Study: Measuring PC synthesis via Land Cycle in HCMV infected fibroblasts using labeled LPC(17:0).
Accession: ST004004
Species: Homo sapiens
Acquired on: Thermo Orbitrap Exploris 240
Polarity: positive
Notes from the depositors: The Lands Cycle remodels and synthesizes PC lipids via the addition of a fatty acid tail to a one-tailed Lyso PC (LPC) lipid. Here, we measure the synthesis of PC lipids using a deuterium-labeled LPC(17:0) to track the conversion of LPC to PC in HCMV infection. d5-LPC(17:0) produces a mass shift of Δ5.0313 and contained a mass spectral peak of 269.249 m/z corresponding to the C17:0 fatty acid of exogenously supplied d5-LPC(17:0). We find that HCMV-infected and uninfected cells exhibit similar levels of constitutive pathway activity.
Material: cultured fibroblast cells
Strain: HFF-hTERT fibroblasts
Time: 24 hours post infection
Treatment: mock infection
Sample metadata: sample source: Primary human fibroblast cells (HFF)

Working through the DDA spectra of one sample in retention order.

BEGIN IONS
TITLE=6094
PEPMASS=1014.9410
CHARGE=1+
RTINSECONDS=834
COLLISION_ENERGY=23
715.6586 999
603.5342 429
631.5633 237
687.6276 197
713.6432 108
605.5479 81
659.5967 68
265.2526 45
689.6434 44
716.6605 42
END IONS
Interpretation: [M+NH4]+ of TG 62:3, C65H120O6 (rule-based lipid annotation).
Annotated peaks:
715.6586: C47H87O4+
713.6432: C47H85O4+
689.6434: C45H85O4+
687.6276: C45H83O4+
659.5967: C43H79O4+
603.5342: C39H71O4+
265.2526: C18H33O+

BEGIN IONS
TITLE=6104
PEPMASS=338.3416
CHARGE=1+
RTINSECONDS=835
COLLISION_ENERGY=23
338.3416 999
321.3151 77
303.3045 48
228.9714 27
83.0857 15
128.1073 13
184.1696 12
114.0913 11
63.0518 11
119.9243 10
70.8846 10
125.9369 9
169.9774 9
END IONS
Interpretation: Ion formula C22H44NO+; adduct and structure open. (p = 0.96).
Annotated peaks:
338.3416: C22H44NO+ precursor
321.3151: C22H41O+ (loss of NH3)
303.3045: C22H39+ (loss of H2O + NH3)
184.1696: C11H22NO+
128.1073: C7H14NO+
114.0913: C6H12NO+
83.0857: C6H11+

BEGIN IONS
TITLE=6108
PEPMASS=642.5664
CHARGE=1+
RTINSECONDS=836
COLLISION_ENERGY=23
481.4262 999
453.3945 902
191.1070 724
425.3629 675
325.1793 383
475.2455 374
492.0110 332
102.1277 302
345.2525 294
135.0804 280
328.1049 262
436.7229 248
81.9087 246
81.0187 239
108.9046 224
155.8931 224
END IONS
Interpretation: Ion formula C38H76NO6+; adduct and structure open. Likely class: Glycerolipids. (p = 1.00).
Annotated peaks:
481.4262: C30H57O4+
453.3945: C28H53O4+
425.3629: C26H49O4+
191.1070: C12H15O2+
135.0804: C9H11O+
81.0187: CH5O4+

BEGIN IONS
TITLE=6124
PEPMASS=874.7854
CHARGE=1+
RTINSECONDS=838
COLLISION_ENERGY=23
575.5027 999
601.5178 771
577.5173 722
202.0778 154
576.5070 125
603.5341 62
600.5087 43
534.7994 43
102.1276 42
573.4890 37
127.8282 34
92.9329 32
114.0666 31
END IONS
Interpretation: Lipid: TG 52:3 (C55H100O6, [M+NH4]+).
Annotated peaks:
603.5341: C39H71O4+
601.5178: C39H69O4+
577.5173: C37H69O4+
575.5027: C37H67O4+
202.0778: C16H10+•
102.1276: C6H16N+

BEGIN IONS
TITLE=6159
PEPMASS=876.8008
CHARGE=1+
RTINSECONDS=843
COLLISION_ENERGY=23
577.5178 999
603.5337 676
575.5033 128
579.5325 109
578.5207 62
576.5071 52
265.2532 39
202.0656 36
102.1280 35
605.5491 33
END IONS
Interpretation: triacylglycerol; TG 52:2; C55H102O6; [M+NH4]+.
Annotated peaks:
603.5337: C39H71O4+
579.5325: C37H71O4+
577.5178: C37H69O4+
575.5033: C37H67O4+

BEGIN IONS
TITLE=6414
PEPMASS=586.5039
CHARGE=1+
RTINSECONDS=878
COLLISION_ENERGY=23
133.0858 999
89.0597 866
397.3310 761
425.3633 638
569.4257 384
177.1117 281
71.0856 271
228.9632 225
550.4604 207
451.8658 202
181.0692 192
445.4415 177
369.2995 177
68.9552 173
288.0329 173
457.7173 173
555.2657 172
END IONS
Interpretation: Ion formula probably C34H68NO6+.
Annotated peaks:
550.4604: C34H62O5+•
445.4415: C31H57O+
425.3633: C26H49O4+
397.3310: C24H45O4+
369.2995: C22H41O4+
71.0856: C5H11+

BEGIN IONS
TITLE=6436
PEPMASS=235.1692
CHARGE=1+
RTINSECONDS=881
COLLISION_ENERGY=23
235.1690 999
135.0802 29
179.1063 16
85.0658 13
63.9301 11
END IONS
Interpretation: Ion formula C15H23O2+; adduct and structure open. (p = 0.99).
Annotated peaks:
235.1690: C15H23O2+ precursor
179.1063: C11H15O2+ (loss of C4H8)
135.0802: C9H11O+
Candidates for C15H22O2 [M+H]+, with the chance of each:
Cheimonophyllon B, C=C(CC(=O)CC(C)C)C1CCC(C)=CC1=O, p=0.28
Dihydrocrassifolone, CC(C)CC(=O)CC1(C)CCCc2ccoc21, p=0.06
2-ethyl-4,5,5-trimethyl-2-phenyl-1,3-dioxane, CCC1(c2ccccc2)OCC(C)(C)C(C)O1, p=0.05
not listed, p=0.61

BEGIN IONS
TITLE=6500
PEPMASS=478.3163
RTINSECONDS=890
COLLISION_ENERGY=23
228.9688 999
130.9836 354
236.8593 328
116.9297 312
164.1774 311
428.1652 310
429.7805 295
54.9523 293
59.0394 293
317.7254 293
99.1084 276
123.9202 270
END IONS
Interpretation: Not annotated.

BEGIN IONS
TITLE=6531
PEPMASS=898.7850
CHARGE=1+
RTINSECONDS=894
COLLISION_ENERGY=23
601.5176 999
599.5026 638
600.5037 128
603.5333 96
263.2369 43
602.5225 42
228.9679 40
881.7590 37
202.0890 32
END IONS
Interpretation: triacylglycerol; TG 54:5; C57H100O6; [M+NH4]+.
Annotated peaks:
603.5333: C39H71O4+
601.5176: C39H69O4+
599.5026: C39H67O4+
263.2369: C18H31O+

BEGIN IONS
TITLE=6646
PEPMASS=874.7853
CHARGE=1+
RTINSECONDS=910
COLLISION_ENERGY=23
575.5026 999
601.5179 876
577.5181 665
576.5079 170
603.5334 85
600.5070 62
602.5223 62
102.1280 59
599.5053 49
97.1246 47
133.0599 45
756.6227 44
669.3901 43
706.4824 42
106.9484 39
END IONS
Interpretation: Lipid: TG 52:3 (C55H100O6, [M+NH4]+).
Annotated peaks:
603.5334: C39H71O4+
601.5179: C39H69O4+
577.5181: C37H69O4+
575.5026: C37H67O4+
102.1280: C6H16N+

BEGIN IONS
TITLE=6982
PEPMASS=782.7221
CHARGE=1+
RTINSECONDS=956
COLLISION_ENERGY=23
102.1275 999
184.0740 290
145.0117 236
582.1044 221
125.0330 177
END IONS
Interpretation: Ion formula C48H96NO6+; adduct and structure open. (p = 0.94)

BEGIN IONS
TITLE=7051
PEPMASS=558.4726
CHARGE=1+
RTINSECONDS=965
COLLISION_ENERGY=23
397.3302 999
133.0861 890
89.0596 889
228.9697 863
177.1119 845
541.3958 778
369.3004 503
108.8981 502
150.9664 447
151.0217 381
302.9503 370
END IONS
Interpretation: Likely formula C32H60O6 ([M+NH4]+, ion C32H64NO6+). Likely class: Glycerolipids. (p = 0.95).
Annotated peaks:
397.3302: C24H45O4+
369.3004: C22H41O4+
Candidates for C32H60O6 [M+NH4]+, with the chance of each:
2,2-bis(octanoyloxymethyl)butyl decanoate, CCCCCCCCCC(=O)OCC(CC)(COC(=O)CCCCCCC)COC(=O)CCCCCCC, p=0.09
not listed, p=0.91

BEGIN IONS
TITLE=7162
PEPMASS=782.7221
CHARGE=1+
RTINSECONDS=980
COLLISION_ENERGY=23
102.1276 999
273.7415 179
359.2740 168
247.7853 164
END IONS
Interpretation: Ion formula C48H96NO6+; adduct and structure open. (p = 0.94)

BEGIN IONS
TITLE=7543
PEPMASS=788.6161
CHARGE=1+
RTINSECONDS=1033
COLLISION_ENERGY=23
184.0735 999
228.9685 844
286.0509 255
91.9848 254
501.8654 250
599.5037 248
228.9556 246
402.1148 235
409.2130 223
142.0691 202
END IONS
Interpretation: PC 36:1, C44H86NO8P, [M+H]+; phosphatidylcholine by its class-specific fragments.
Annotated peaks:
409.2130: C22H34O5P+
184.0735: C5H15NO4P+

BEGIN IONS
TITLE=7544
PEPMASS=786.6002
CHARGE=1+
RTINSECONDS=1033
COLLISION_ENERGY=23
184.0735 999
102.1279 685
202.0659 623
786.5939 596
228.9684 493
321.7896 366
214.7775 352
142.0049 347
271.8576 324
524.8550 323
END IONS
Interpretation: [M+H]+ of PC 36:2, C44H84NO8P (rule-based lipid annotation). Only the total of carbons and double bonds is known.
Annotated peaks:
786.5939: C44H85NO8P+ precursor
202.0659: C15H8N+
184.0735: C5H15NO4P+
102.1279: C6H16N+

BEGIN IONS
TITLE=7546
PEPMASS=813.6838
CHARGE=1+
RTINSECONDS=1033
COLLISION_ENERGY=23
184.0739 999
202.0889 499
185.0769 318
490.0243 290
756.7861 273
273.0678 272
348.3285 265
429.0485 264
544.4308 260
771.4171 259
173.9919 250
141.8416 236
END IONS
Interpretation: Level 3: SM 42:2;O2 | C47H93N2O6P | [M+H]+.
Annotated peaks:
184.0739: C5H15NO4P+

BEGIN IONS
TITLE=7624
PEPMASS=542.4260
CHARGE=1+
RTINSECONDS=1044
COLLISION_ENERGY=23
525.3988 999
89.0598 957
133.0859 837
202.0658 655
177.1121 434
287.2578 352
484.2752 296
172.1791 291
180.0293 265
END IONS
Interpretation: Likely formula C27H56O9 ([M+NH4]+, ion C27H60NO9+). Likely class: Organooxygen compounds. (p = 0.93).
Annotated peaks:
525.3988: C27H57O9+ (loss of NH3)
287.2578: C17H35O3+
177.1121: C8H17O4+
133.0859: C6H13O3+
89.0598: C4H9O2+
Candidates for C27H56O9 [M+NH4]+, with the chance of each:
CCCCCCCCCCCOCCOCCOCCOCCOCCOCCOCCOCCO, p=0.46
not listed, p=0.54

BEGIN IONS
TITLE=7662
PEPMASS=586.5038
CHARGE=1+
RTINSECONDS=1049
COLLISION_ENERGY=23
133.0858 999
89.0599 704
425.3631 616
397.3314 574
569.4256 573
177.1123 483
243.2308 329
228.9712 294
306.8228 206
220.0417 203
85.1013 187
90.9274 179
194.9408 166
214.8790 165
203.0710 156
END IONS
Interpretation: Ion formula probably C34H68NO6+.
Annotated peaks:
425.3631: C26H49O4+
397.3314: C24H45O4+
85.1013: C6H13+
